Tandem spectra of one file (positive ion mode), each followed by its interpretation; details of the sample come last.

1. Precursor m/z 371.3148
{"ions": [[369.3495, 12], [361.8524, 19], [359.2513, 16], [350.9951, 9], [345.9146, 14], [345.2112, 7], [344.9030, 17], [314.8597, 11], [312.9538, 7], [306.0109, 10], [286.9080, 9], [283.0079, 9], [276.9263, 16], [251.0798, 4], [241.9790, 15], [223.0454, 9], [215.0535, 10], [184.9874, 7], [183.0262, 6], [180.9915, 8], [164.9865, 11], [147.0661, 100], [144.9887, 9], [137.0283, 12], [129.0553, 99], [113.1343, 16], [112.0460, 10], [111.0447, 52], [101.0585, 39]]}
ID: The ion is C22H43O4+. Confidence 0.98. Observed at 0.9 min.
Annotated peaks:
- m/z 147.0661 C6H11O4+
- m/z 129.0553 C6H9O3+
- m/z 111.0447 C6H7O2+

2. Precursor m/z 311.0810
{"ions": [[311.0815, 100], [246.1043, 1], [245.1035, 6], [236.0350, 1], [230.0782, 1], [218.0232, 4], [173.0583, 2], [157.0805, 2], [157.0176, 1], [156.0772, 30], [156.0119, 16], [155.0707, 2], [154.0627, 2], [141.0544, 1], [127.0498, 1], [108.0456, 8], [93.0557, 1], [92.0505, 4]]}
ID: [M+H]+, C12H14N4O4S, COc1cc(NS(=O)(=O)c2ccc(N)cc2)nc(OC)n1, Sulfadimethoxine [level 2] Alternative with the same formula: Sulfadoxine (COc1ncnc(NS(=O)(=O)c2ccc(N)cc2)c1OC). Belongs to Benzene and substituted derivatives. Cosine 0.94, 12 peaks. Observed at 5.0 min.
Annotated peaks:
- m/z 311.0815 precursor
- m/z 245.1035 C12H13N4O2+
- m/z 218.0232 C6H8N3O4S+
- m/z 156.0772 C6H10N3O2+
- m/z 156.0119 C6H6NO2S+
- m/z 155.0707 C8H11O3+
- m/z 127.0498 C5H7N2O2+

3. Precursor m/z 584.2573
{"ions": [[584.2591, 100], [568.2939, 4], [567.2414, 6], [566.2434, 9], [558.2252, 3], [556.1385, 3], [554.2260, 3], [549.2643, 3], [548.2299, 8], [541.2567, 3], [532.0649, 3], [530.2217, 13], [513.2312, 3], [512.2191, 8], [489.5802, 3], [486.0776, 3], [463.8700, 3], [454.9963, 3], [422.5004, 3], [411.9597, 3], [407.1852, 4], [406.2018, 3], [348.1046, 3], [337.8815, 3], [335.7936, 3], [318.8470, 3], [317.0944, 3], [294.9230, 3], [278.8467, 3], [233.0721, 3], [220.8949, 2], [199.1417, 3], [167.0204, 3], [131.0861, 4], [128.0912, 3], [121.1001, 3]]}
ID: Ion C35H31FN7O+; neutral C35H30FN7O, RDBE 24; structure open. Observed at 5.6 min.
Annotated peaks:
- m/z 584.2591 precursor
- m/z 566.2434 C35H29FN7+
- m/z 549.2643 C35H31N7+•
- m/z 548.2299 C35H28N6O+•
- m/z 541.2567 C33H31N7O+•
- m/z 512.2191 C31H26N7O+
- m/z 348.1046 C24H13FN2+•
- m/z 233.0721 C15H9N2O+

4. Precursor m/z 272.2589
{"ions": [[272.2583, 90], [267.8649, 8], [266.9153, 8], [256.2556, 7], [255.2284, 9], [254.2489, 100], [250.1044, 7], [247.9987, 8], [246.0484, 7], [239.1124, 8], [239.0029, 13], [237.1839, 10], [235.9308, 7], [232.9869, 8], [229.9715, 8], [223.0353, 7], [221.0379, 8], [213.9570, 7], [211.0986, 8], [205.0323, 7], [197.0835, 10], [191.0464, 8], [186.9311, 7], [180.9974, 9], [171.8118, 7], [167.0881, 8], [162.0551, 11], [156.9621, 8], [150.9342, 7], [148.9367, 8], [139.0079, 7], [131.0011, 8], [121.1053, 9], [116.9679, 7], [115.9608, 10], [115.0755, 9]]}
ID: The ion is C16H34NO2+. Confidence 0.99. Observed at 6.9 min.
Annotated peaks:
- m/z 272.2583 precursor
- m/z 254.2489 C16H32NO+
- m/z 115.0755 C6H11O2+

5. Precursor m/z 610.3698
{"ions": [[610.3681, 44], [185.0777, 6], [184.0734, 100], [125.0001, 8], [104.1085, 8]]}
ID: The ion is C29H57NO10P+. Likely class: Glycerophospholipids. Confidence 0.99. Observed at 8.6 min.
Annotated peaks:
- m/z 610.3681 precursor
- m/z 184.0734 C5H15NO4P+
- m/z 125.0001 C2H6O4P+

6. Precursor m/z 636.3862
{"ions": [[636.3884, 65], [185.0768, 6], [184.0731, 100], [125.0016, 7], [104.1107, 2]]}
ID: The ion is C31H59NO10P+. Likely class: Glycerophospholipids. Confidence 0.98. Observed at 8.7 min.
Annotated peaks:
- m/z 636.3884 precursor
- m/z 184.0731 C5H15NO4P+

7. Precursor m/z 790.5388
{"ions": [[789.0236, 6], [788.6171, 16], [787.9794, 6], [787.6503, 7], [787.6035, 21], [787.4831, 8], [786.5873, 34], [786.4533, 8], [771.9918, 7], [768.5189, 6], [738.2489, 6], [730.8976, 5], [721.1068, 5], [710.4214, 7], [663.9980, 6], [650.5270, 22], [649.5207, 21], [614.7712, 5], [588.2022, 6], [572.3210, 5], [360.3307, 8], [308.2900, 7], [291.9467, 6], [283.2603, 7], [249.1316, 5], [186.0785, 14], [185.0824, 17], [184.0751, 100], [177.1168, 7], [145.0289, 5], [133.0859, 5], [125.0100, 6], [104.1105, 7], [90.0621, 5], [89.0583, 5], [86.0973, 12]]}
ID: The ion is C45H77NO8P+. Likely class: Glycerophospholipids. Confidence 0.97. Observed at 9.6 min.
Annotated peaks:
- m/z 650.5270 C39H73NO4P+
- m/z 649.5207 C43H69O4+
- m/z 184.0751 C12H10NO+
- m/z 145.0289 C9H5O2+
- m/z 86.0973 C5H12N+

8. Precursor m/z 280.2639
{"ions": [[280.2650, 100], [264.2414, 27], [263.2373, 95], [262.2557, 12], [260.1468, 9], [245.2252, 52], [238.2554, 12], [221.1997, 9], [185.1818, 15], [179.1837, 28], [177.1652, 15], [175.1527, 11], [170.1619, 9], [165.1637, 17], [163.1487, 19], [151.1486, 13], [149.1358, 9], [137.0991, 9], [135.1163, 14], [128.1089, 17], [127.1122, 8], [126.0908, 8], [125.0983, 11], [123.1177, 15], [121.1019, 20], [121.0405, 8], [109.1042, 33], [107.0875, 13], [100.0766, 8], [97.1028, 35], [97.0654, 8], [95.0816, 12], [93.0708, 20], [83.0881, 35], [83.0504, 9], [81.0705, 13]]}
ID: The ion is C18H34NO+. Confidence 0.99. Observed at 9.7 min.
Annotated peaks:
- m/z 280.2650 precursor
- m/z 263.2373 C18H31O+
- m/z 245.2252 C18H29+
- m/z 165.1637 C12H21+
- m/z 163.1487 C12H19+
- m/z 151.1486 C11H19+
- m/z 135.1163 C10H15+
- m/z 127.1122 C8H15O+
- m/z 126.0908 C7H12NO+
- m/z 123.1177 C9H15+
- m/z 121.1019 C9H13+
- m/z 100.0766 C5H10NO+
- m/z 97.0654 C6H9O+
- m/z 93.0708 C7H9+
- m/z 81.0705 C6H9+

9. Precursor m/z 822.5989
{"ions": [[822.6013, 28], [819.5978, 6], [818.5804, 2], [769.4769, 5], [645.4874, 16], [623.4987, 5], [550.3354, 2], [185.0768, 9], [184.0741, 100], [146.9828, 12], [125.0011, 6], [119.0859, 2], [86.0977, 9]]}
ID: Ion C47H85NO8P+, likely [M+H]+ of C47H84NO8P; structure open. Likely class: Glycerophospholipids. Confidence 0.94. Observed at 11.5 min.
Annotated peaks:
- m/z 822.6013 precursor
- m/z 645.4874 C36H70O7P+
- m/z 623.4987 C34H72O7P+
- m/z 184.0741 C5H15NO4P+

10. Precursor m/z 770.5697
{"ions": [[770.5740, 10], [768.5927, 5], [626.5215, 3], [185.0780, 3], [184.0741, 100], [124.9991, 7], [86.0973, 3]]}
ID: The ion is C43H81NO8P+. Likely class: Glycerophospholipids. Confidence 1.00. Observed at 11.8 min.
Annotated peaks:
- m/z 770.5740 precursor
- m/z 184.0741 C5H15NO4P+
- m/z 124.9991 C2H6O4P+

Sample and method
Species: Mus musculus
MS platform: maXis 4G
Preparation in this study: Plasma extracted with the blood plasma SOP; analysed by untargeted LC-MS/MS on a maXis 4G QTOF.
Group: germ-free mouse
Study: Nobel twin study blood plasma
Keywords: blood, serum, twins, NAFLD, Cirrhosis
